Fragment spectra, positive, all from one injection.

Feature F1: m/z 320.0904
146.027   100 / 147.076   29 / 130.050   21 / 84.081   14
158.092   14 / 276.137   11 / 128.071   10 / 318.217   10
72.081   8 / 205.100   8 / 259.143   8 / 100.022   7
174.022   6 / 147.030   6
Ion C11H18N3O6S+, likely [M+H]+ of C11H17N3O6S; structure open. Elutes at 8.9 min. CE 30.
Annotated peaks: 205.100 = C8H17N2O2S+; 174.022 = C6H8NO3S+; 158.092 = C6H12N3O2+; 147.076 = C5H11N2O3+; 146.027 = C5H8NO2S+; 130.050 = C5H8NO3+; 128.071 = C6H10NO2+; 100.022 = C4H6NS+; 84.081 = C5H10N+; 72.081 = C4H10N+

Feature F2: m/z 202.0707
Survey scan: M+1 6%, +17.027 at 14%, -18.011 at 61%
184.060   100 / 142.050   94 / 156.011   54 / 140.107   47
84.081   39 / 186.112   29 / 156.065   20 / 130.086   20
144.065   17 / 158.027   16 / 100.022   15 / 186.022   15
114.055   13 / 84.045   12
Ion formula C8H12NO5+; adduct and structure open. Elutes at 8.9 min. CE 30.
Candidates for C8H11NO5 [M+H]+, with the chance of each: 1-(2-carboxyethyl)-5-oxopyrrolidine-2-carboxylic acid, O=C(O)CCN1C(=O)CCC1C(=O)O 20%; something else 80%
Annotated peaks: 184.060 = C8H10NO4+ loss of H2O; 156.065 = C7H10NO3+ loss of CH2O2; 144.065 = C6H10NO3+ loss of C2H2O2; 142.050 = C6H8NO3+ loss of C2H4O2; 130.086 = C6H12NO2+ loss of C2O3; 114.055 = C5H8NO2+ loss of C3H4O3; 84.081 = C5H10N+; 84.045 = C4H6NO+

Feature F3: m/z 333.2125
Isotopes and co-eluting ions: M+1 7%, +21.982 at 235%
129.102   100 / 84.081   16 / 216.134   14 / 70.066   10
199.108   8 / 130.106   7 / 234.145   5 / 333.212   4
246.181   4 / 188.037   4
Ion C14H29N4O5+, likely [M+H]+ of C14H28N4O5; structure open. Class: Polypeptides. Elutes at 9.0 min. CE 30.
Candidates for C14H28N4O5 [M+H]+, with the chance of each: Ser-Lys-Val, CC(C)C(NC(=O)C(CCCCN)NC(=O)C(N)CO)C(=O)O 30%; something else 70%
Annotated peaks: 333.212 = precursor; 246.181 = C11H24N3O3+ loss of C3H5NO2; 234.145 = C9H20N3O4+ loss of C5H9NO; 216.134 = C9H18N3O3+; 199.108 = C9H15N2O3+; 129.102 = C6H13N2O+; 84.081 = C5H10N+; 70.066 = C4H8N+

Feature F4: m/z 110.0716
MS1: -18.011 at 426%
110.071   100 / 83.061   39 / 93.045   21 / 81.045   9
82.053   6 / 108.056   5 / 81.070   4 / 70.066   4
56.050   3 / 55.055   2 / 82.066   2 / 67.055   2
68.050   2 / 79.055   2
Ion formula C5H8N3+; adduct and structure open. Elutes at 9.0 min. CE 30.
Annotated peaks: 110.071 = precursor; 93.045 = C5H5N2+ loss of NH3; 83.061 = C4H7N2+ loss of HCN; 81.045 = C4H5N2+ loss of CH3N; 70.066 = C4H8N+ loss of CN2; 68.050 = C4H6N+ loss of CH2N2; 56.050 = C3H6N+ loss of C2H2N2; 55.055 = C4H7+ loss of CHN3

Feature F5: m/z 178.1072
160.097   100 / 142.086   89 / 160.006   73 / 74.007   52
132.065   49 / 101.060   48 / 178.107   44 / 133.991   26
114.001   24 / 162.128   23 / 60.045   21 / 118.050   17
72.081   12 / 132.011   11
Ion C7H16NO4+, likely [M+H]+ of C7H15NO4; structure open. Elutes at 9.0 min. CE 30.
Annotated peaks: 178.107 = precursor; 160.097 = C7H14NO3+ loss of H2O; 142.086 = C7H12NO2+ loss of 2 H2O; 132.065 = C5H10NO3+ loss of C2H6O; 118.050 = C4H8NO3+ loss of C3H8O; 101.060 = C5H9O2+ loss of C2H7NO2; 72.081 = C4H10N+; 60.045 = C2H6NO+

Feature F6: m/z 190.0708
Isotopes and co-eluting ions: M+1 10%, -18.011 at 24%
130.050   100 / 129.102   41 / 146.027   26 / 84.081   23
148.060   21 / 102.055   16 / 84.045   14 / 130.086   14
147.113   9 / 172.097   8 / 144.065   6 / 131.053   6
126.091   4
Ion C7H12NO5+, likely [M+H]+ of C7H11NO5; structure open. Elutes at 9.1 min. CE 30.
Candidates for C7H11NO5 [M+H]+, with the chance of each: N-acetyl-dl-glutamic acid, CC(=O)NC(CCC(=O)O)C(=O)O 49%; something else 51%
Annotated peaks: 148.060 = C5H10NO4+ loss of C2H2O; 144.065 = C6H10NO3+ loss of CH2O2; 130.050 = C5H8NO3+ loss of C2H4O2; 102.055 = C4H8NO2+ loss of C3H4O3; 84.081 = C5H10N+; 84.045 = C4H6NO+

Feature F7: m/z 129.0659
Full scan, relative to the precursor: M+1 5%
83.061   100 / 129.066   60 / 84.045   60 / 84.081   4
Ion formula C5H9N2O2+; adduct and structure open. Elutes at 9.1 min. CE 30.
Candidates, with the chance of each: Glutamine, NC(=O)CCC(N)C(=O)O as [M+H-H2O]+ 30%; 2-Amino-4-cyanobutanoic acid, N#CCCC(N)C(=O)O as [M+H]+ 17%; 5-amino-3,4-dihydro-2H-pyrrole-2-carboxylic acid, NC1=NC(C(=O)O)CC1 as [M+H]+ 6%; something else 47%
Annotated peaks: 129.066 = precursor; 84.045 = C4H6NO+ loss of CH3NO; 83.061 = C4H7N2+ loss of CH2O2

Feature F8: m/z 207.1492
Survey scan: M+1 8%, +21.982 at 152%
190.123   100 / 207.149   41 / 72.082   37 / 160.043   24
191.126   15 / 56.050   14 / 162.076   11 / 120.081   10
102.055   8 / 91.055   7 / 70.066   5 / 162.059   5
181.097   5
Ion C12H19N2O+, likely [M+H]+ of C12H18N2O; structure open. Elutes at 9.2 min. CE 30.
Candidates for C12H18N2O [M+H]+, with the chance of each: N-(4-aminobutyl)-2-phenylacetamide, NCCCCNC(=O)Cc1ccccc1 (in silico) 16%; something else 84%
Annotated peaks: 207.149 = precursor; 190.123 = C12H16NO+ loss of NH3; 120.081 = C8H10N+ loss of C4H9NO; 91.055 = C7H7+; 72.082 = C4H10N+; 70.066 = C4H8N+; 56.050 = C3H6N+

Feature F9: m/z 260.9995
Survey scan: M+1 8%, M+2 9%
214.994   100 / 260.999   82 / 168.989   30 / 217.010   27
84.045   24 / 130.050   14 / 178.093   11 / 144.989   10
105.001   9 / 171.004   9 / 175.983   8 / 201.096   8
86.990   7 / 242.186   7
Formula only (level 4): C8H8N2O4S2, [M+H]+. Elutes at 9.2 min. CE 30.
Annotated peaks: 260.999 = precursor; 217.010 = C7H9N2O2S2+ loss of CO2; 214.994 = C7H7N2O2S2+ loss of CH2O2; 175.983 = C5H6NO2S2+ loss of C3H3NO2; 171.004 = C6H7N2S2+ loss of C2H2O4; 168.989 = C6H5N2S2+ loss of C2H4O4; 144.989 = C4H5N2S2+; 130.050 = C5H8NO3+; 105.001 = C3H5O2S+; 86.990 = C3H3OS+; 84.045 = C4H6NO+

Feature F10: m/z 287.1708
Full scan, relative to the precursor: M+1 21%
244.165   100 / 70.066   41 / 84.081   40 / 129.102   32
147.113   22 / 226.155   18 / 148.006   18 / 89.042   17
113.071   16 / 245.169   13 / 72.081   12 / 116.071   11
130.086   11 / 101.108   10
Ion C12H23N4O4+, likely [M+H]+ of C12H22N4O4; structure open. Class: Carboxylic acids and derivatives. Elutes at 9.2 min. CE 30.
Candidates for C12H22N4O4 [M+H]+, with the chance of each: NCCCCC(NC(=O)C1CCCN1C(N)=O)C(=O)O (in silico) 16%; something else 84%
Annotated peaks: 244.165 = C11H22N3O3+ loss of HNCO; 226.155 = C11H20N3O2+ loss of CH3NO2; 147.113 = C6H15N2O2+; 130.086 = C6H12NO2+; 129.102 = C6H13N2O+; 116.071 = C5H10NO2+; 113.071 = C5H9N2O+; 101.108 = C5H13N2+; 84.081 = C5H10N+; 72.081 = C4H10N+; 70.066 = C4H8N+

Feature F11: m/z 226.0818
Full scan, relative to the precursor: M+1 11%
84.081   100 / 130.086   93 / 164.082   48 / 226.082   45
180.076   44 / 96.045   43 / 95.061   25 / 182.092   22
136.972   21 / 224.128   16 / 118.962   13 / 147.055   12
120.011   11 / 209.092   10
Ion C9H12N3O4+, likely [M+H]+ of C9H11N3O4; structure open. Elutes at 9.3 min. CE 30.
Annotated peaks: 226.082 = precursor; 182.092 = C8H12N3O2+ loss of CO2; 180.076 = C8H10N3O2+ loss of CH2O2; 164.082 = C8H10N3O+ loss of CH2O3; 147.055 = C8H7N2O+ loss of CH5NO3; 130.086 = C6H12NO2+ loss of C3N2O2; 96.045 = C5H6NO+; 95.061 = C5H7N2+; 84.081 = C5H10N+

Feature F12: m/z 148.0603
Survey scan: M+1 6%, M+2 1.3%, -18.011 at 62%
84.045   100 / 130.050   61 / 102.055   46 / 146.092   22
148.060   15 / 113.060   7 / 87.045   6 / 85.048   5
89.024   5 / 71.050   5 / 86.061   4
[M+H]+ of C5H9NO4: glutamic acid, NC(CCC(=O)O)C(=O)O. Elutes at 9.3 min. CE 30.
Candidates for C5H9NO4 [M+H]+, with the chance of each: glutamic acid, NC(CCC(=O)O)C(=O)O 91%; something else 9%
Annotated peaks: 148.060 = precursor; 130.050 = C5H8NO3+ loss of H2O; 102.055 = C4H8NO2+ loss of CH2O2; 89.024 = C3H5O3+ loss of C2H5NO; 87.045 = C4H7O2+ loss of CH3NO2; 86.061 = C4H8NO+ loss of CH2O3; 84.045 = C4H6NO+ loss of CH2O2 + H2O; 71.050 = C4H7O+ loss of CH3NO3

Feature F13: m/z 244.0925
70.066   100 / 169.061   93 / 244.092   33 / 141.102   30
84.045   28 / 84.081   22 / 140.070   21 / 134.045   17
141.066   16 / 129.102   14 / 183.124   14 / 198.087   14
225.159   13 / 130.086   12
Ion formula C9H14N3O5+; adduct and structure open. Elutes at 9.4 min. CE 30.
Annotated peaks: 244.092 = precursor; 198.087 = C8H12N3O3+ loss of CH2O2; 169.061 = C7H9N2O3+ loss of C2H5NO2; 141.102 = C7H13N2O+; 141.066 = C6H9N2O2+; 140.070 = C7H10NO2+; 134.045 = C4H8NO4+; 130.086 = C6H12NO2+; 129.102 = C6H13N2O+; 84.081 = C5H10N+; 84.045 = C4H6NO+; 70.066 = C4H8N+

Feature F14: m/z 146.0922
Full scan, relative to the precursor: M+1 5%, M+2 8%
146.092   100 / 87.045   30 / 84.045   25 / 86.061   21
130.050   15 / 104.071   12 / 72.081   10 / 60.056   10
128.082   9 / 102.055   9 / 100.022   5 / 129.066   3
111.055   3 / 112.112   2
Level 3: C5H11N3O2 | [M+H]+ | 4-guanidinobutanoic acid or isomer | OC(=O)CCCNC(=N)N. Elutes at 9.4 min. CE 30.
Annotated peaks: 146.092 = precursor; 129.066 = C5H9N2O2+ loss of NH3; 128.082 = C5H10N3O+ loss of H2O; 111.055 = C5H7N2O+ loss of H2O + NH3; 104.071 = C4H10NO2+ loss of CH2N2; 87.045 = C4H7O2+ loss of CH5N3; 86.061 = C4H8NO+ loss of CH4N2O; 72.081 = C4H10N+ loss of CH2N2O2

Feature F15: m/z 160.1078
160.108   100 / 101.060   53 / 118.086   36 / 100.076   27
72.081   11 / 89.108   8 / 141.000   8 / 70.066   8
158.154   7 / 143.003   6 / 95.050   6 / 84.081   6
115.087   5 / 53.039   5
Ion C6H14N3O2+, likely [M+H]+ of C6H13N3O2; structure open. Elutes at 9.5 min. CE 30.
Annotated peaks: 160.108 = precursor; 118.086 = C5H12NO2+ loss of CH2N2; 115.087 = C5H11N2O+ loss of CH3NO; 101.060 = C5H9O2+ loss of CH5N3; 100.076 = C5H10NO+ loss of CH4N2O; 89.108 = C4H13N2+ loss of C2HNO2; 84.081 = C5H10N+ loss of CH4N2O2; 72.081 = C4H10N+ loss of C2H4N2O2; 70.066 = C4H8N+ loss of C2H6N2O2; 53.039 = C4H5+

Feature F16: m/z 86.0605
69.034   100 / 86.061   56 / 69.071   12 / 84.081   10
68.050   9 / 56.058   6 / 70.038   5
Ion formula C4H8NO+; adduct and structure open. Elutes at 9.5 min. CE 30.
Annotated peaks: 86.061 = precursor; 69.034 = C4H5O+ loss of NH3; 68.050 = C4H6N+ loss of H2O

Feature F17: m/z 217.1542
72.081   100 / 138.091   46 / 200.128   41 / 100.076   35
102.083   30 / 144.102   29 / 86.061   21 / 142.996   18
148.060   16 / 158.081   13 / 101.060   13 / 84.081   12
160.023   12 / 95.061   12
Ion formula C10H21N2O3+; adduct and structure open. Elutes at 9.6 min. CE 30.
Annotated peaks: 200.128 = C10H18NO3+ loss of NH3; 158.081 = C7H12NO3+ loss of C3H9N; 144.102 = C7H14NO2+ loss of C3H7NO; 138.091 = C8H12NO+ loss of C2H9NO2; 101.060 = C5H9O2+; 100.076 = C5H10NO+; 95.061 = C5H7N2+; 86.061 = C4H8NO+; 84.081 = C5H10N+; 72.081 = C4H10N+

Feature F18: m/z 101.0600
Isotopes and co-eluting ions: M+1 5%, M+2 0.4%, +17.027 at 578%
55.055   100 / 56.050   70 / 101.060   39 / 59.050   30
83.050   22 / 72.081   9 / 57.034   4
Ion C5H9O2+, likely [M+H]+ of C5H8O2; structure open. Elutes at 9.6 min. CE 30.
Candidates for C5H8O2 [M+H]+, with the chance of each: 5-valerolactone, O=C1CCCCO1 18%; 4-pentenoic acid, C=CCCC(=O)O 5%; Gamma-Valerolactone, CC1CCC(=O)O1 5%; Glutaraldehyde, O=CCCCC=O 3%; something else 69%
Annotated peaks: 101.060 = precursor; 83.050 = C5H7O+ loss of H2O; 59.050 = C3H7O+ loss of C2H2O; 57.034 = C3H5O+ loss of C2H4O; 55.055 = C4H7+ loss of CH2O2

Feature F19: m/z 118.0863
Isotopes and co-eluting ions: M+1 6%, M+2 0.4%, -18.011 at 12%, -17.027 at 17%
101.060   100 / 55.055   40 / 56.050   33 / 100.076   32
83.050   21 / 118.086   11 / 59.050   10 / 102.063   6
[M+H]+ of C5H11NO2. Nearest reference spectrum 5-aminopentanoate, NCCCCC(=O)O; the fit is partial, so an isomer is as likely. Could also be 3-Amino-2,2-dimethylpropanoic acid (CC(C)(CN)C(=O)O). Elutes at 9.7 min. CE 30.
Annotated peaks: 118.086 = precursor; 101.060 = C5H9O2+ loss of NH3; 100.076 = C5H10NO+ loss of H2O; 83.050 = C5H7O+ loss of H2O + NH3; 59.050 = C3H7O+ loss of C2H5NO; 56.050 = C3H6N+ loss of C2H6O2; 55.055 = C4H7+ loss of CH5NO2

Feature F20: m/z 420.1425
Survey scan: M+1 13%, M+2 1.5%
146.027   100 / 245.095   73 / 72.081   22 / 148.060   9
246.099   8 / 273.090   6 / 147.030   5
Ion C16H26N3O8S+, likely [M+H]+ of C16H25N3O8S; structure open. Elutes at 9.7 min. CE 30.
Annotated peaks: 273.090 = C11H17N2O4S+; 245.095 = C10H17N2O3S+; 148.060 = C5H10NO4+; 146.027 = C5H8NO2S+; 72.081 = C4H10N+

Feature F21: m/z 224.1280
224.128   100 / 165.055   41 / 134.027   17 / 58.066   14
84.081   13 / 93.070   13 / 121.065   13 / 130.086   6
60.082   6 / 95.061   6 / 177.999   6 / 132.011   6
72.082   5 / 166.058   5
Ion formula C12H18NO3+; adduct and structure open. Elutes at 9.7 min. CE 30.
Annotated peaks: 224.128 = precursor; 165.055 = C9H9O3+ loss of C3H9N; 130.086 = C6H12NO2+ loss of C6H6O; 121.065 = C8H9O+; 93.070 = C7H9+; 84.081 = C5H10N+; 72.082 = C4H10N+; 60.082 = C3H10N+; 58.066 = C3H8N+

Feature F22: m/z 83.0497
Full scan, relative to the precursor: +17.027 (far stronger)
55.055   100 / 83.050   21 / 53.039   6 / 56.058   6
Ion formula C5H7O+; adduct and structure open. Elutes at 9.8 min. CE 30.
Annotated peaks: 83.050 = precursor; 55.055 = C4H7+ loss of CO; 53.039 = C4H5+ loss of CH2O

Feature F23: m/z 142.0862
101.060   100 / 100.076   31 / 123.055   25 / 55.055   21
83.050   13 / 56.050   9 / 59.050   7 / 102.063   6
Ion formula C7H12NO2+; adduct and structure open. Elutes at 9.8 min. CE 30.
Annotated peaks: 101.060 = C5H9O2+ loss of C2H3N; 100.076 = C5H10NO+ loss of C2H2O; 83.050 = C5H7O+ loss of C2H5NO; 59.050 = C3H7O+ loss of C4H5NO; 56.050 = C3H6N+ loss of C4H6O2; 55.055 = C4H7+ loss of C3H5NO2

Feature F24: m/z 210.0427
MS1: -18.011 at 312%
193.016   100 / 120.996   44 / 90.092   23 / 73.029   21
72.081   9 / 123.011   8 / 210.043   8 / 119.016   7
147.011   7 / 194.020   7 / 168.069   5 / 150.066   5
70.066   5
Ion C6H12NO5S+, likely [M+H]+ of C6H11NO5S; structure open. Class: Carboxylic acids and derivatives. Elutes at 9.8 min. CE 30.
Candidates for C6H11NO5S [M+H]+, with the chance of each: 2-amino-3-(2-carboxy-2-hydroxyethyl)sulfanylpropanoic acid, NC(CSCC(O)C(=O)O)C(=O)O 30%; something else 70%
Annotated peaks: 210.043 = precursor; 193.016 = C6H9O5S+ loss of NH3; 147.011 = C5H7O3S+ loss of CH5NO2; 123.011 = C3H7O3S+ loss of C3H5NO2; 120.996 = C3H5O3S+ loss of C3H7NO2; 119.016 = C4H7O2S+ loss of C2H5NO3; 90.092 = C4H12NO+; 73.029 = C3H5O2+; 72.081 = C4H10N+; 70.066 = C4H8N+

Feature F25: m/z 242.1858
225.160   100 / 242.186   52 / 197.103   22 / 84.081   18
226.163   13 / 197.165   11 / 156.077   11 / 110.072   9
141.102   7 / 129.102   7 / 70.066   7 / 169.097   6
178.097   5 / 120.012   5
Ion C12H24N3O2+, likely [M+H]+ of C12H23N3O2; structure open. Elutes at 9.9 min. CE 30.
Candidates for C12H23N3O2 [M+H]+, with the chance of each: 3-(4-aminobutyl)-6-(2-methylpropyl)piperazine-2,5-dione, CC(C)CC1NC(=O)C(CCCCN)NC1=O 40%; 3-(4-aminobutyl)-6-[(2S)-butan-2-yl]piperazine-2,5-dione, CCC(C)C1NC(=O)C(CCCCN)NC1=O (in silico) 10%; something else 50%
Annotated peaks: 242.186 = precursor; 225.160 = C12H21N2O2+ loss of NH3; 197.165 = C11H21N2O+ loss of CH3NO; 169.097 = C8H13N2O2+ loss of C4H11N; 156.077 = C6H10N3O2+ loss of C6H14; 141.102 = C7H13N2O+; 129.102 = C6H13N2O+; 110.072 = C5H8N3+; 84.081 = C5H10N+; 70.066 = C4H8N+

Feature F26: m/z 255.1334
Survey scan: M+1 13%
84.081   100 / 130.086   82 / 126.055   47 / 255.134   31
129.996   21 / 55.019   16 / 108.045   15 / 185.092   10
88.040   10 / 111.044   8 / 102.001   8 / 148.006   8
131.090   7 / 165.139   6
Ion formula C12H19N2O4+; adduct and structure open. Elutes at 9.9 min. CE 30.
Candidates, with the chance of each: NC(CCCC[n+]1cc(O)cc(CO)c1)C(=O)O as [M]+ 12%; Pyridosine, Cc1cc(=O)c(O)cn1CCCCC(N)C(=O)O as [M+H]+ 10%; Cc1c(O)c(=O)ccn1CCCCC(N)C(=O)O as [M+H]+ 4%; something else 74%
Annotated peaks: 255.134 = precursor; 185.092 = C8H13N2O3+ loss of C4H6O; 165.139 = C10H17N2+ loss of C2H2O4; 130.086 = C6H12NO2+; 126.055 = C6H8NO2+; 111.044 = C6H7O2+; 108.045 = C6H6NO+; 88.040 = C3H6NO2+; 84.081 = C5H10N+; 55.019 = C3H3O+

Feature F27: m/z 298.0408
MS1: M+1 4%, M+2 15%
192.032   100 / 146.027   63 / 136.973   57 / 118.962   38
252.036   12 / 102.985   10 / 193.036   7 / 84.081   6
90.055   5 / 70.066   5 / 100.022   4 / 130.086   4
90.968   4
Ion C9H16NO6S2+, likely [M+H]+ of C9H15NO6S2; structure open. Class: Carboxylic acids and derivatives. Elutes at 9.9 min. CE 30.
Candidates for C9H15NO6S2 [M+H]+, with the chance of each: CC(NC(CSSCCC(=O)O)C(=O)O)C(=O)O (in silico) 21%; something else 79%
Annotated peaks: 252.036 = C8H14NO4S2+ loss of CH2O2; 192.032 = C6H10NO4S+; 146.027 = C5H8NO2S+; 136.973 = C3H5O2S2+; 130.086 = C6H12NO2+; 118.962 = C3H3OS2+; 102.985 = C3H3O2S+; 100.022 = C4H6NS+; 90.968 = C2H3S2+; 90.055 = C3H8NO2+; 84.081 = C5H10N+; 70.066 = C4H8N+

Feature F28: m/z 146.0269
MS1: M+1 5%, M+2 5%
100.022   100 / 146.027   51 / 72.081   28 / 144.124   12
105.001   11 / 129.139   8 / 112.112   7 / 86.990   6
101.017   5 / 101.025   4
Ion formula C5H8NO2S+; adduct and structure open. Elutes at 9.9 min. CE 30.
Candidates, with the chance of each: 2-methylidene-1,3-thiazolidine-4-carboxylic acid, C=C1NC(C(=O)O)CS1 as [M+H]+ 16%; N-acetyl-l-cysteine, CC(=O)NC(CS)C(=O)O as [M+H-H2O]+ 5%; 3,4-dihydro-2H-1,4-thiazine-3-carboxylic acid, O=C(O)C1CSC=CN1 as [M+H]+ (in silico) 3%; something else 76%
Annotated peaks: 146.027 = precursor; 105.001 = C3H5O2S+ loss of C2H3N; 100.022 = C4H6NS+ loss of CH2O2; 86.990 = C3H3OS+ loss of C2H5NO

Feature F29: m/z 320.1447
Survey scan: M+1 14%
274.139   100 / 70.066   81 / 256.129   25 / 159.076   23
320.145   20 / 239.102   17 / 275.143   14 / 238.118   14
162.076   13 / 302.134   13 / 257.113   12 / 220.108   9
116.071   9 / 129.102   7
Ion C12H22N3O7+, likely [M+H]+ of C12H21N3O7; structure open. Elutes at 9.9 min. CE 30.
Annotated peaks: 320.145 = precursor; 302.134 = C12H20N3O6+ loss of H2O; 274.139 = C11H20N3O5+ loss of CH2O2; 257.113 = C11H17N2O5+ loss of CH5NO2; 256.129 = C11H18N3O4+ loss of CH2O2 + H2O; 239.102 = C11H15N2O4+ loss of CH7NO3; 238.118 = C11H16N3O3+ loss of CH6O4; 220.108 = C11H14N3O2+; 162.076 = C6H12NO4+; 159.076 = C6H11N2O3+; 129.102 = C6H13N2O+; 116.071 = C5H10NO2+; 70.066 = C4H8N+

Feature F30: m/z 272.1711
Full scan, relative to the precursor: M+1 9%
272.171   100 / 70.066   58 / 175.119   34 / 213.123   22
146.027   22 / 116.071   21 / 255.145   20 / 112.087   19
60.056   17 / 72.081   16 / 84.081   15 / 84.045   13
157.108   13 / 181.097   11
[M+H]+ of C11H21N5O3. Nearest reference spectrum Prolylarginine, C(CNC(=N)N)CC(NC(=O)C1CCCN1)C(=O)O; the fit is partial, so an isomer is as likely. Elutes at 9.9 min. CE 30.
Annotated peaks: 272.171 = precursor; 255.145 = C11H19N4O3+ loss of NH3; 213.123 = C10H17N2O3+ loss of CH5N3; 175.119 = C6H15N4O2+ loss of C5H7NO; 157.108 = C6H13N4O+; 116.071 = C5H10NO2+; 112.087 = C5H10N3+; 84.081 = C5H10N+; 84.045 = C4H6NO+; 72.081 = C4H10N+; 70.066 = C4H8N+

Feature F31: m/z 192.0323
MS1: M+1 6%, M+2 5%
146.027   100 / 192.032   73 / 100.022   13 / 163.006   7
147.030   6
Ion formula C6H10NO4S+; adduct and structure open. Elutes at 10.0 min. CE 30.
Annotated peaks: 192.032 = precursor; 163.006 = C5H7O4S+ loss of CH3N; 146.027 = C5H8NO2S+ loss of CH2O2; 100.022 = C4H6NS+ loss of C2H4O4

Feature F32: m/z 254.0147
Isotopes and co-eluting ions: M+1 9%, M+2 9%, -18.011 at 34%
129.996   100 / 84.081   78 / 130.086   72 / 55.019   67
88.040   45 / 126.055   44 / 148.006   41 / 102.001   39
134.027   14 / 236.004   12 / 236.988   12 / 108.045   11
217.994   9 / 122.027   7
Ion C7H12NO5S2+, likely [M+H]+ of C7H11NO5S2; structure open. Elutes at 10.0 min. CE 30.
Annotated peaks: 236.988 = C7H9O5S2+ loss of NH3; 236.004 = C7H10NO4S2+ loss of H2O; 217.994 = C7H8NO3S2+ loss of 2 H2O; 148.006 = C4H6NO3S+; 134.027 = C4H8NO2S+; 130.086 = C6H12NO2+; 129.996 = C4H4NO2S+; 126.055 = C6H8NO2+; 122.027 = C3H8NO2S+; 108.045 = C6H6NO+; 102.001 = C3H4NOS+; 88.040 = C3H6NO2+; 84.081 = C5H10N+; 55.019 = C3H3O+

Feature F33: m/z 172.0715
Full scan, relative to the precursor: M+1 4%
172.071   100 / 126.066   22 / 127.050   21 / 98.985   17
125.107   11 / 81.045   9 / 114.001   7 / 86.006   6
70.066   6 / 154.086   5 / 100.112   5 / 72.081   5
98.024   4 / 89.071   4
Ion formula C6H10N3O3+; adduct and structure open. Elutes at 10.0 min. CE 30.
Annotated peaks: 172.071 = precursor; 127.050 = C5H7N2O2+ loss of CH3NO; 126.066 = C5H8N3O+ loss of CH2O2; 98.024 = C4H4NO2+ loss of C2H6N2O; 89.071 = C3H9N2O+ loss of C3HNO2; 81.045 = C4H5N2+ loss of C2H5NO3; 72.081 = C4H10N+ loss of C2N2O3; 70.066 = C4H8N+

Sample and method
Species: Mus musculus gut microbiota
Instrument: Thermo Q Exactive Orbitrap
Study design: Fecal microbiota from mice were cultured anaerobically with 13C-labelled inulin or 13C-cellulose to trace fiber-derived metabolites. The design pairs each mouse sample across the two fibers, and the culture medium was analysed by stable isotope-resolved metabolomics.
Material: culture medium of fecal microbiota
Treatment: 13C-cellulose
Time: 24 h
Dose: 4 g/L
Method: HILIC positive mode
Dataset: Analysis of metabolites in gut microbioal culture media and microbial cells
